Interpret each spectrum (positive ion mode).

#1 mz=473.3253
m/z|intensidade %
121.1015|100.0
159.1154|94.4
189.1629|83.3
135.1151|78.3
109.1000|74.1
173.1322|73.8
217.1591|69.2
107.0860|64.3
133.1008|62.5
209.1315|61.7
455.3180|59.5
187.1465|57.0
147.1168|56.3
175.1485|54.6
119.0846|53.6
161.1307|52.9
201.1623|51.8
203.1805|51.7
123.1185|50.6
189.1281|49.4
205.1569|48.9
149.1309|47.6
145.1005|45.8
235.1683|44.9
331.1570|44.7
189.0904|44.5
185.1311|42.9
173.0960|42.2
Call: The ion is C29H45O5+. Confidence 0.99. RT = 5.1 min.
Fragment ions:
  107.0860 C8H11+
  119.0846 C9H11+
  173.0960 C12H13O+
  175.1485 C13H19+
  189.0904 C12H13O2+
  189.1281 C13H17O+
  189.1629 C14H21+
  209.1315 C16H17+
  217.1591 C15H21O+
  235.1683 C15H23O2+

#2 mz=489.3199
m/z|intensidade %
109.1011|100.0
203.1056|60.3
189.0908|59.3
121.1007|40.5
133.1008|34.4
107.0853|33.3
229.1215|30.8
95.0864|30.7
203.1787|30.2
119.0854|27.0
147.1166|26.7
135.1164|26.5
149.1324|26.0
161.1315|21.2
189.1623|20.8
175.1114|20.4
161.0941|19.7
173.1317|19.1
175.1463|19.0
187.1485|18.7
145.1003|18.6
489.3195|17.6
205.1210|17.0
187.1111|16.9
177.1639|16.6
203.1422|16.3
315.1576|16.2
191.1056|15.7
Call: The ion is C29H45O6+. Confidence 0.96. RT = 5.0 min.
Fragment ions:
  95.0864 C7H11+
  107.0853 C8H11+
  109.1011 C8H13+
  119.0854 C9H11+
  135.1164 C10H15+
  149.1324 C11H17+
  161.1315 C12H17+
  175.1114 C12H15O+
  177.1639 C13H21+
  187.1111 C13H15O+
  187.1485 C14H19+
  189.0908 C12H13O2+
  191.1056 C12H15O2+
  203.1056 C13H15O2+
  203.1422 C14H19O+
  203.1787 C15H23+
  229.1215 C15H17O2+
  315.1576 C19H23O4+
  489.3195 precursor

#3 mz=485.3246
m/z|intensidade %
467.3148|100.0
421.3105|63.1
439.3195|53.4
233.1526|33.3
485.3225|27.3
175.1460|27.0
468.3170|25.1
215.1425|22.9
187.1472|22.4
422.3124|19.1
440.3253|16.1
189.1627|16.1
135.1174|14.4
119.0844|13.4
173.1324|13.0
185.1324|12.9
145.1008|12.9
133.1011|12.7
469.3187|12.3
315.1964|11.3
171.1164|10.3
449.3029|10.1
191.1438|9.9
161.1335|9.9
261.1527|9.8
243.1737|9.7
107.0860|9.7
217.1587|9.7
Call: The ion is C30H45O5+. Class: Prenol lipids. Confidence 1.00. RT = 5.2 min.
Fragment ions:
  107.0860 C8H11+
  135.1174 C10H15+
  171.1164 C13H15+
  185.1324 C14H17+
  187.1472 C14H19+
  189.1627 C14H21+
  191.1438 C13H19O+
  215.1425 C15H19O+
  217.1587 C15H21O+
  233.1526 C15H21O2+
  243.1737 C17H23O+
  315.1964 C20H27O3+
  421.3105 C29H41O2+ (CH2O2 + H2O lost)
  439.3195 C29H43O3+ (CH2O2 lost)
  449.3029 C30H41O3+ (2 H2O lost)
  467.3148 C30H43O4+ (H2O lost)
  485.3225 precursor

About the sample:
Sample origin: Atta texana
MS platform: maXis
Study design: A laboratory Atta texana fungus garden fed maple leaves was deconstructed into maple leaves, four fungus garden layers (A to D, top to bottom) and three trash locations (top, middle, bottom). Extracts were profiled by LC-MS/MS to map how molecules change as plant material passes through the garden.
Sample metadata: setting: fungus garden layer C; material: fungus garden; extract: dichloromethane-methanol (2:1); method: C18 reversed phase LC, maXis Q-TOF, ESI positive
Dataset: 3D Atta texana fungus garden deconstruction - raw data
